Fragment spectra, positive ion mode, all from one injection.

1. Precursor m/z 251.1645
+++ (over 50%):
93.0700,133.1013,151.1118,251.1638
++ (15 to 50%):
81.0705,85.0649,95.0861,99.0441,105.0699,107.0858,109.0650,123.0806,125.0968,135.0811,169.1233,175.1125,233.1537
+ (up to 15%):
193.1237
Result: Ion formula C15H23O3+; adduct and structure open. (p = 1.00). RT = 214 s.
Peak assignments: 251.1638: C15H23O3+ precursor | 233.1537: C15H21O2+ loss of H2O | 175.1125: C12H15O+ loss of C3H8O2 | 169.1233: C10H17O2+ loss of C5H6O | 151.1118: C10H15O+ | 135.0811: C9H11O+ | 133.1013: C10H13+ | 125.0968: C8H13O+ | 123.0806: C8H11O+ | 109.0650: C7H9O+ | 107.0858: C8H11+ | 105.0699: C8H9+ | 99.0441: C5H7O2+ | 95.0861: C7H11+ | 93.0700: C7H9+ | 85.0649: C5H9O+ | 81.0705: C6H9+

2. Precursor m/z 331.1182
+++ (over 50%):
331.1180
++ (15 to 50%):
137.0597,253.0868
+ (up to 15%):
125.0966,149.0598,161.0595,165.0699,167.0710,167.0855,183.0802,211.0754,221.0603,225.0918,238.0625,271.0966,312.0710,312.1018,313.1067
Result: Ion C18H19O6+, likely [M+H]+ of C18H18O6; structure open. (p = 0.72). RT = 200 s.
Peak assignments: 331.1180: C18H19O6+ precursor | 313.1067: C18H17O5+ loss of H2O | 271.0966: C16H15O4+ loss of C2H4O2 | 253.0868: C16H13O3+ loss of C2H6O3 | 238.0625: C15H10O3+• | 225.0918: C15H13O2+ | 221.0603: C15H9O2+ | 211.0754: C14H11O2+ | 183.0802: C13H11O+ | 167.0855: C13H11+ | 167.0710: C9H11O3+ | 165.0699: C13H9+ | 161.0595: C10H9O2+ | 149.0598: C9H9O2+ | 137.0597: C8H9O2+ | 125.0966: C8H13O+

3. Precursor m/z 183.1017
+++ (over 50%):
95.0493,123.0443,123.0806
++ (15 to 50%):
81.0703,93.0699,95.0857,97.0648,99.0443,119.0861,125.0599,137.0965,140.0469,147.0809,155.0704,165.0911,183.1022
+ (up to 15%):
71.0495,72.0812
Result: Ion formula C10H15O3+; adduct and structure open. (p = 1.00). RT = 235 s.
Peak assignments: 183.1022: C10H15O3+ precursor | 165.0911: C10H13O2+ loss of H2O | 155.0704: C8H11O3+ loss of C2H4 | 147.0809: C10H11O+ loss of 2 H2O | 140.0469: C7H8O3+• | 137.0965: C9H13O+ loss of CH2O2 | 125.0599: C7H9O2+ loss of C3H6O | 123.0806: C8H11O+ loss of C2H4O2 | 123.0443: C7H7O2+ loss of C3H8O | 119.0861: C9H11+ loss of CH2O2 + H2O | 99.0443: C5H7O2+ loss of C5H8O | 97.0648: C6H9O+ loss of C4H6O2 | 95.0857: C7H11+ loss of C3H4O3 | 95.0493: C6H7O+ loss of C4H8O2 | 93.0699: C7H9+ loss of C3H6O3 | 81.0703: C6H9+ | 71.0495: C4H7O+

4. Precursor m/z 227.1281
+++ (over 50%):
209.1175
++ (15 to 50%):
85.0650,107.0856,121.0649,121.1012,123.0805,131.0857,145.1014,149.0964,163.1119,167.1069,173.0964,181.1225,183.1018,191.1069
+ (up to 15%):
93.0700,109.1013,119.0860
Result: Level 3: related to the [M+H]+ ion of 2-((1S)-1-Hydroxypentyl)-4-methoxy-2,3-dihydropyran-6-one, CCCCC(O)C1CC(OC)=CC(=O)O1, with +C (+12.0000 Da). Ion C12H19O4+, neutral C12H18O4. The formula is firmer than the structure. RT = 204 s.
Peak assignments: 209.1175: C12H17O3+ loss of H2O | 191.1069: C12H15O2+ loss of 2 H2O | 183.1018: C10H15O3+ loss of C2H4O | 181.1225: C11H17O2+ loss of CH2O2 | 167.1069: C10H15O2+ loss of C2H4O2 | 163.1119: C11H15O+ loss of CH2O2 + H2O | 149.0964: C10H13O+ loss of C2H6O3 | 131.0857: C10H11+ loss of C2H8O4 | 123.0805: C8H11O+ | 121.1012: C9H13+ | 121.0649: C8H9O+ | 119.0860: C9H11+ | 109.1013: C8H13+ | 107.0856: C8H11+ | 93.0700: C7H9+ | 85.0650: C5H9O+

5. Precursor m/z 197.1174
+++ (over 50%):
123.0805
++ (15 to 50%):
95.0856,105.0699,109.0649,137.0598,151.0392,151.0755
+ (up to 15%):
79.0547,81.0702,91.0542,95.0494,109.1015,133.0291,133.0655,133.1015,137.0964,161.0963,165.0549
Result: Ion formula C11H17O3+; adduct and structure open. (p = 1.00). RT = 228 s.
Peak assignments: 161.0963: C11H13O+ loss of 2 H2O | 151.0755: C9H11O2+ loss of C2H6O | 137.0964: C9H13O+ loss of C2H4O2 | 137.0598: C8H9O2+ loss of C3H8O | 133.1015: C10H13+ loss of CH2O2 + H2O | 133.0655: C9H9O+ loss of C2H8O2 | 123.0805: C8H11O+ loss of C3H6O2 | 109.1015: C8H13+ loss of C3H4O3 | 109.0649: C7H9O+ loss of C4H8O2 | 105.0699: C8H9+ loss of C3H8O3 | 95.0856: C7H11+ | 95.0494: C6H7O+ | 91.0542: C7H7+ | 81.0702: C6H9+ | 79.0547: C6H7+

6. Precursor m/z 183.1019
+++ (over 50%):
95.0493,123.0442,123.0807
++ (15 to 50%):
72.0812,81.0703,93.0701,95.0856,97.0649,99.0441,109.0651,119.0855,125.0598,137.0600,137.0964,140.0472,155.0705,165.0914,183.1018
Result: Ion formula C10H15O3+; adduct and structure open. (p = 1.00). RT = 212 s.
Peak assignments: 183.1018: C10H15O3+ precursor | 165.0914: C10H13O2+ loss of H2O | 155.0705: C8H11O3+ loss of C2H4 | 140.0472: C7H8O3+• | 137.0964: C9H13O+ loss of CH2O2 | 137.0600: C8H9O2+ loss of C2H6O | 125.0598: C7H9O2+ loss of C3H6O | 123.0807: C8H11O+ loss of C2H4O2 | 123.0442: C7H7O2+ loss of C3H8O | 119.0855: C9H11+ loss of CH2O2 + H2O | 109.0651: C7H9O+ loss of C3H6O2 | 99.0441: C5H7O2+ loss of C5H8O | 97.0649: C6H9O+ loss of C4H6O2 | 95.0856: C7H11+ loss of C3H4O3 | 95.0493: C6H7O+ loss of C4H8O2 | 93.0701: C7H9+ loss of C3H6O3 | 81.0703: C6H9+

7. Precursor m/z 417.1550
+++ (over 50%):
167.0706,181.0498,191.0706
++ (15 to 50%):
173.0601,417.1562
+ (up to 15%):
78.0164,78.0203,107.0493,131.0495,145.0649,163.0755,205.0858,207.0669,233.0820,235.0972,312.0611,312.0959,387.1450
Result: Ion formula C22H25O8+; adduct and structure open. Class: Furanoid lignans. (p = 1.00). RT = 229 s.
Peak assignments: 417.1562: C22H25O8+ precursor | 387.1450: C21H23O7+ loss of CH2O | 235.0972: C13H15O4+ | 233.0820: C13H13O4+ | 205.0858: C12H13O3+ | 191.0706: C11H11O3+ | 181.0498: C9H9O4+ | 173.0601: C11H9O2+ | 167.0706: C9H11O3+ | 163.0755: C10H11O2+ | 145.0649: C10H9O+ | 131.0495: C9H7O+ | 107.0493: C7H7O+

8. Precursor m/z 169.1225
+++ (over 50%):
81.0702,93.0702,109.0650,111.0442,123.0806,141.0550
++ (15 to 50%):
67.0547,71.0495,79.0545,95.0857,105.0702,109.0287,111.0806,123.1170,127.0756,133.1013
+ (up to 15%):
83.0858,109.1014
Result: Ion C10H17O2+, likely [M+H]+ of C10H16O2; structure open. (p = 0.95). RT = 204 s.
Peak assignments: 133.1013: C10H13+ loss of 2 H2O | 127.0756: C7H11O2+ loss of C3H6 | 123.1170: C9H15+ loss of CH2O2 | 123.0806: C8H11O+ loss of C2H6O | 111.0806: C7H11O+ loss of C3H6O | 111.0442: C6H7O2+ loss of C4H10 | 109.1014: C8H13+ loss of C2H4O2 | 109.0650: C7H9O+ loss of C3H8O | 105.0702: C8H9+ loss of C2H8O2 | 95.0857: C7H11+ loss of C3H6O2 | 93.0702: C7H9+ loss of C3H8O2 | 83.0858: C6H11+ loss of C4H6O2 | 81.0702: C6H9+ loss of C4H8O2 | 79.0545: C6H7+ loss of C4H10O2 | 71.0495: C4H7O+ loss of C6H10O | 67.0547: C5H7+

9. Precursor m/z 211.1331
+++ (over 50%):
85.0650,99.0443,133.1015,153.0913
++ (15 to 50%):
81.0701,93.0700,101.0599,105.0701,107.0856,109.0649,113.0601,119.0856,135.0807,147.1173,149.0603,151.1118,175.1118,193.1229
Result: Ion formula C12H19O3+; adduct and structure open. (p = 1.00). RT = 228 s.
Peak assignments: 193.1229: C12H17O2+ loss of H2O | 175.1118: C12H15O+ loss of 2 H2O | 153.0913: C9H13O2+ loss of C3H6O | 151.1118: C10H15O+ loss of C2H4O2 | 149.0603: C9H9O2+ loss of C3H10O | 147.1173: C11H15+ loss of CH2O2 + H2O | 135.0807: C9H11O+ loss of C3H8O2 | 133.1015: C10H13+ loss of C2H6O3 | 119.0856: C9H11+ loss of C3H8O3 | 113.0601: C6H9O2+ loss of C6H10O | 109.0649: C7H9O+ | 107.0856: C8H11+ | 105.0701: C8H9+ | 101.0599: C5H9O2+ | 99.0443: C5H7O2+ | 93.0700: C7H9+ | 85.0650: C5H9O+ | 81.0701: C6H9+

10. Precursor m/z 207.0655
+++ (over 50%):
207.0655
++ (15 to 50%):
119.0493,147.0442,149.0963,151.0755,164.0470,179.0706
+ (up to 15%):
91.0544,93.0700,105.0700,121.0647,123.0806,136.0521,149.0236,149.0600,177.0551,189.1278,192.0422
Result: Ion formula C11H11O4+; adduct and structure open. (p = 1.00). RT = 204 s.
Peak assignments: 207.0655: C11H11O4+ precursor | 192.0422: C10H8O4+• | 179.0706: C10H11O3+ loss of CO | 177.0551: C10H9O3+ loss of CH2O | 164.0470: C9H8O3+• | 151.0755: C9H11O2+ loss of C2O2 | 149.0600: C9H9O2+ loss of C2H2O2 | 149.0236: C8H5O3+ loss of C3H6O | 147.0442: C9H7O2+ loss of C2H4O2 | 136.0521: C8H8O2+• | 123.0806: C8H11O+ loss of C3O3 | 121.0647: C8H9O+ loss of C3H2O3 | 119.0493: C8H7O+ loss of C3H4O3 | 105.0700: C8H9+ | 93.0700: C7H9+ | 91.0544: C7H7+

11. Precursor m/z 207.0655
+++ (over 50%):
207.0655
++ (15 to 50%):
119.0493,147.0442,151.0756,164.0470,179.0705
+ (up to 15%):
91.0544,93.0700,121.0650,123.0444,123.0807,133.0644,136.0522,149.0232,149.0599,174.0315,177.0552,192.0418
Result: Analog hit: 3,4-Dimethoxycinnamic acid | COc1ccc(C=CC(=O)O)cc1OC | [M+H-H2O]+ | delta +15.9949 | +O. That gives C11H11O4+. The formula is firmer than the structure. RT = 237 s.
Peak assignments: 207.0655: C11H11O4+ precursor | 192.0418: C10H8O4+• | 179.0705: C10H11O3+ loss of CO | 177.0552: C10H9O3+ loss of CH2O | 164.0470: C9H8O3+• | 151.0756: C9H11O2+ loss of C2O2 | 149.0599: C9H9O2+ loss of C2H2O2 | 149.0232: C8H5O3+ loss of C3H6O | 147.0442: C9H7O2+ loss of C2H4O2 | 136.0522: C8H8O2+• | 133.0644: C9H9O+ loss of C2H2O3 | 123.0444: C7H7O2+ loss of C4H4O2 | 121.0650: C8H9O+ loss of C3H2O3 | 119.0493: C8H7O+ loss of C3H4O3 | 91.0544: C7H7+

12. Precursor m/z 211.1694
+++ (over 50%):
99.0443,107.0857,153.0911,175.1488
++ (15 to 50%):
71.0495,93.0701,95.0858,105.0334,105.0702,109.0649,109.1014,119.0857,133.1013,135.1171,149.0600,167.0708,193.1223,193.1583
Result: Ion C13H23O2+, likely [M+H]+ of C13H22O2; structure open. (p = 0.97). RT = 206 s.
Peak assignments: 193.1583: C13H21O+ loss of H2O | 175.1488: C13H19+ loss of 2 H2O | 153.0911: C9H13O2+ loss of C4H10 | 135.1171: C10H15+ loss of C3H8O2 | 133.1013: C10H13+ loss of C3H10O2 | 109.1014: C8H13+ | 109.0649: C7H9O+ | 107.0857: C8H11+ | 105.0702: C8H9+ | 99.0443: C5H7O2+ | 95.0858: C7H11+ | 93.0701: C7H9+ | 71.0495: C4H7O+

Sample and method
Organism or sample type: Homo sapiens
Mass spectrometer: Q Exactive
Material: skin swab
Data set: Pharm vs Control Skin study
Keywords: Skin, Metabolomics, Drugs
